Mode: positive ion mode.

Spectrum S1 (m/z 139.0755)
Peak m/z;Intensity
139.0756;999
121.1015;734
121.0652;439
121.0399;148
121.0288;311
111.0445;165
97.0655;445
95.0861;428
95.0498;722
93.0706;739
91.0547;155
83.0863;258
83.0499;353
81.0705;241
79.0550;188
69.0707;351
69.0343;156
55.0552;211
C8H11O2+; most likely C8H10O2 as [M+H]+. No structure assigned. Retention time: 15.0 min.
Annotated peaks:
- 55.0552 C4H7+
- 69.0343 C4H5O+
- 69.0707 C5H9+
- 79.0550 C6H7+
- 81.0705 C6H9+
- 83.0499 C5H7O+
- 83.0863 C6H11+
- 91.0547 C7H7+
- 93.0706 C7H9+
- 95.0498 C6H7O+
- 95.0861 C7H11+
- 97.0655 C6H9O+
- 111.0445 C6H7O2+
- 121.0652 C8H9O+
- 139.0756 C8H11O2+ precursor

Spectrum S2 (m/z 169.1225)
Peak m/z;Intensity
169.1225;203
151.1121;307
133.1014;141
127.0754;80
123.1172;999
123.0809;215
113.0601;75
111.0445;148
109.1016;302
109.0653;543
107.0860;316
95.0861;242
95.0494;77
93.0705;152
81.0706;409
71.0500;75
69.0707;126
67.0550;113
Composition C10H17O2+; not identified further. Retention time: 15.0 min.
Annotated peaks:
- 67.0550 C5H7+
- 69.0707 C5H9+
- 71.0500 C4H7O+
- 81.0706 C6H9+
- 93.0705 C7H9+
- 95.0494 C6H7O+
- 95.0861 C7H11+
- 107.0860 C8H11+
- 109.0653 C7H9O+
- 109.1016 C8H13+
- 111.0445 C6H7O2+
- 113.0601 C6H9O2+
- 123.0809 C8H11O+
- 123.1172 C9H15+
- 127.0754 C7H11O2+
- 133.1014 C10H13+
- 151.1121 C10H15O+
- 169.1225 C10H17O2+ precursor

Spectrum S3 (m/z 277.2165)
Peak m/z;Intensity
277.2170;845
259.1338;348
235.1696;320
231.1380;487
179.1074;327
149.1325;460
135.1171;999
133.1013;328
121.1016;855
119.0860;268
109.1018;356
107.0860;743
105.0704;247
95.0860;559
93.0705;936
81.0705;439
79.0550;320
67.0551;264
Composition C18H29O2+; not identified further. Retention time: 15.0 min.
Annotated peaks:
- 67.0551 C5H7+
- 79.0550 C6H7+
- 81.0705 C6H9+
- 93.0705 C7H9+
- 95.0860 C7H11+
- 105.0704 C8H9+
- 107.0860 C8H11+
- 109.1018 C8H13+
- 119.0860 C9H11+
- 121.1016 C9H13+
- 133.1013 C10H13+
- 135.1171 C10H15+
- 149.1325 C11H17+
- 179.1074 C11H15O2+
- 235.1696 C15H23O2+
- 277.2170 C18H29O2+ precursor

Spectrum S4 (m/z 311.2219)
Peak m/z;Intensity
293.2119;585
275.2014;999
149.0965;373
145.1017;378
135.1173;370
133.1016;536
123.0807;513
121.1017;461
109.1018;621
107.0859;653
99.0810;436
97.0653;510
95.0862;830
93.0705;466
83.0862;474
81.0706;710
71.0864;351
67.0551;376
Composition C18H31O4+; not identified further. Class: Fatty Acyls. Retention time: 15.0 min.
Annotated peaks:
- 67.0551 C5H7+
- 71.0864 C5H11+
- 81.0706 C6H9+
- 83.0862 C6H11+
- 93.0705 C7H9+
- 95.0862 C7H11+
- 97.0653 C6H9O+
- 99.0810 C6H11O+
- 107.0859 C8H11+
- 109.1018 C8H13+
- 121.1017 C9H13+
- 123.0807 C8H11O+
- 133.1016 C10H13+
- 135.1173 C10H15+
- 145.1017 C11H13+
- 149.0965 C10H13O+
- 275.2014 C18H27O2+
- 293.2119 C18H29O3+

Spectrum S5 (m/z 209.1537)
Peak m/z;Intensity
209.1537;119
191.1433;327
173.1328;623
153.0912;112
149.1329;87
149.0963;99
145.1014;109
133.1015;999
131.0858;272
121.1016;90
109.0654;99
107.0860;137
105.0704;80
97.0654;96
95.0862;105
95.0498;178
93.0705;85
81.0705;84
Composition C13H21O2+; not identified further. Retention time: 15.0 min.
Annotated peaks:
- 81.0705 C6H9+
- 93.0705 C7H9+
- 95.0498 C6H7O+
- 95.0862 C7H11+
- 97.0654 C6H9O+
- 105.0704 C8H9+
- 107.0860 C8H11+
- 109.0654 C7H9O+
- 121.1016 C9H13+
- 131.0858 C10H11+
- 133.1015 C10H13+
- 145.1014 C11H13+
- 149.0963 C10H13O+
- 149.1329 C11H17+
- 153.0912 C9H13O2+
- 173.1328 C13H17+
- 191.1433 C13H19O+
- 209.1537 C13H21O2+ precursor

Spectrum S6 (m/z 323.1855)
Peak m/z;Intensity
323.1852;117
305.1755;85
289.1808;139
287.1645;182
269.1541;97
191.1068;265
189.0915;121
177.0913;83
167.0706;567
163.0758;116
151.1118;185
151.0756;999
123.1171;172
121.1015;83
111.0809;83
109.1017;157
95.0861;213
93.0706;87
Composition C18H27O5+; not identified further. Retention time: 15.0 min.
Annotated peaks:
- 93.0706 C7H9+
- 95.0861 C7H11+
- 109.1017 C8H13+
- 111.0809 C7H11O+
- 121.1015 C9H13+
- 123.1171 C9H15+
- 151.0756 C9H11O2+
- 151.1118 C10H15O+
- 163.0758 C10H11O2+
- 167.0706 C9H11O3+
- 177.0913 C11H13O2+
- 189.0915 C12H13O2+
- 191.1068 C12H15O2+
- 269.1541 C18H21O2+
- 287.1645 C18H23O3+
- 305.1755 C18H25O4+
- 323.1852 C18H27O5+ precursor

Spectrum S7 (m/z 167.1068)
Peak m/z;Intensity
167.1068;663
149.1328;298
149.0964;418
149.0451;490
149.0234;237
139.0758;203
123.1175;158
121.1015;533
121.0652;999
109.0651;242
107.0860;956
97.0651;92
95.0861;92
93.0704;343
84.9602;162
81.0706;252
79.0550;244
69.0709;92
Composition C10H15O2+; not identified further. Possibly formed in the source. Retention time: 15.0 min.
Annotated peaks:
- 69.0709 C5H9+
- 79.0550 C6H7+
- 81.0706 C6H9+
- 93.0704 C7H9+
- 95.0861 C7H11+
- 97.0651 C6H9O+
- 107.0860 C8H11+
- 109.0651 C7H9O+
- 121.0652 C8H9O+
- 121.1015 C9H13+
- 123.1175 C9H15+
- 139.0758 C8H11O2+
- 149.0964 C10H13O+
- 167.1068 C10H15O2+ precursor

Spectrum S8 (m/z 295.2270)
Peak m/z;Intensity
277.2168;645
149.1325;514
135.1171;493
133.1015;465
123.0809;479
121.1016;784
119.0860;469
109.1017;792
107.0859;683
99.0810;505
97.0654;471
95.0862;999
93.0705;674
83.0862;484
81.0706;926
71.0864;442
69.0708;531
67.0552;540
Composition C18H31O3+; not identified further. Retention time: 15.0 min.
Annotated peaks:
- 67.0552 C5H7+
- 69.0708 C5H9+
- 71.0864 C5H11+
- 81.0706 C6H9+
- 83.0862 C6H11+
- 93.0705 C7H9+
- 95.0862 C7H11+
- 97.0654 C6H9O+
- 99.0810 C6H11O+
- 107.0859 C8H11+
- 109.1017 C8H13+
- 119.0860 C9H11+
- 121.1016 C9H13+
- 123.0809 C8H11O+
- 133.1015 C10H13+
- 135.1171 C10H15+
- 149.1325 C11H17+
- 277.2168 C18H29O2+

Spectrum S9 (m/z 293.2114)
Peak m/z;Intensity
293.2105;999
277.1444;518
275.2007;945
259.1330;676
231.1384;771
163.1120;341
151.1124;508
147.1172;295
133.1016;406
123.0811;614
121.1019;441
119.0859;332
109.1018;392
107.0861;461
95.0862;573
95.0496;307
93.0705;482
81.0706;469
Composition C18H29O3+; not identified further. Retention time: 15.0 min.
Annotated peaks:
- 81.0706 C6H9+
- 93.0705 C7H9+
- 95.0496 C6H7O+
- 95.0862 C7H11+
- 107.0861 C8H11+
- 109.1018 C8H13+
- 119.0859 C9H11+
- 121.1019 C9H13+
- 123.0811 C8H11O+
- 133.1016 C10H13+
- 147.1172 C11H15+
- 151.1124 C10H15O+
- 163.1120 C11H15O+
- 231.1384 C15H19O2+
- 275.2007 C18H27O2+
- 293.2105 C18H29O3+ precursor

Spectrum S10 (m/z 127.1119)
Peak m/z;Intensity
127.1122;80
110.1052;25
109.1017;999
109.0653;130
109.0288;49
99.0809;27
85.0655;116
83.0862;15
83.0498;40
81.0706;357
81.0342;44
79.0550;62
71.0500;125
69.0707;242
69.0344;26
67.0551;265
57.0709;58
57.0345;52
Composition C8H15O+; not identified further. Retention time: 15.0 min.
Annotated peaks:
- 57.0345 C3H5O+
- 57.0709 C4H9+
- 67.0551 C5H7+
- 69.0707 C5H9+
- 71.0500 C4H7O+
- 79.0550 C6H7+
- 81.0706 C6H9+
- 85.0655 C5H9O+
- 109.1017 C8H13+
- 127.1122 C8H15O+ precursor

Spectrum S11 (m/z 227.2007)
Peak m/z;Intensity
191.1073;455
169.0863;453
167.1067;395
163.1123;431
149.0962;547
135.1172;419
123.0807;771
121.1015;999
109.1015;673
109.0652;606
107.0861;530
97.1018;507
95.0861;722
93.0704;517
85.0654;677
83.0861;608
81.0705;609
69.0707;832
C14H27O2+; most likely C14H26O2 as [M+H]+. No structure assigned. Class: Fatty Acyls. Retention time: 15.0 min.
Annotated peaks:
- 69.0707 C5H9+
- 81.0705 C6H9+
- 83.0861 C6H11+
- 85.0654 C5H9O+
- 93.0704 C7H9+
- 95.0861 C7H11+
- 97.1018 C7H13+
- 107.0861 C8H11+
- 109.0652 C7H9O+
- 109.1015 C8H13+
- 121.1015 C9H13+
- 123.0807 C8H11O+

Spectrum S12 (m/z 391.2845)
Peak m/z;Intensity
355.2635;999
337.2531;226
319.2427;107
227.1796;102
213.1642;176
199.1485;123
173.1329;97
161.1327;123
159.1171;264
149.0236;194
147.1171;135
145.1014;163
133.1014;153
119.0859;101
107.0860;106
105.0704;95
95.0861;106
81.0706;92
C24H39O4+; most likely C24H38O4 as [M+H]+. No structure assigned. Class: Steroids and steroid derivatives. Retention time: 15.1 min.
Annotated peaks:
- 81.0706 C6H9+
- 95.0861 C7H11+
- 105.0704 C8H9+
- 107.0860 C8H11+
- 119.0859 C9H11+
- 133.1014 C10H13+
- 145.1014 C11H13+
- 147.1171 C11H15+
- 149.0236 C8H5O3+
- 159.1171 C12H15+
- 161.1327 C12H17+
- 173.1329 C13H17+
- 199.1485 C15H19+
- 213.1642 C16H21+
- 227.1796 C17H23+
- 319.2427 C24H31+
- 337.2531 C24H33O+
- 355.2635 C24H35O2+
Structure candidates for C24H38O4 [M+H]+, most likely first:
- 9% CC(CCC(=O)O)C1CCC2C3CC(=O)C4CC(O)CCC4(C)C3CCC12C
- 5% 3beta,7beta-Dihydroxychol-5-en-24-oic Acid, CC(CCC(=O)O)C1CCC2C3C(O)C=C4CC(O)CCC4(C)C3CCC12C
- 86% other

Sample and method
Organism: Mus musculus
Acquired on: Q-Exactive
Study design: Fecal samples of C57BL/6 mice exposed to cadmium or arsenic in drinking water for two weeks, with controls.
Medium: drinking water
Method: nanoLC Q-Exactive positive DDA
Material: feces
Time: 2 weeks exposure
Strain: C57BL/6
Data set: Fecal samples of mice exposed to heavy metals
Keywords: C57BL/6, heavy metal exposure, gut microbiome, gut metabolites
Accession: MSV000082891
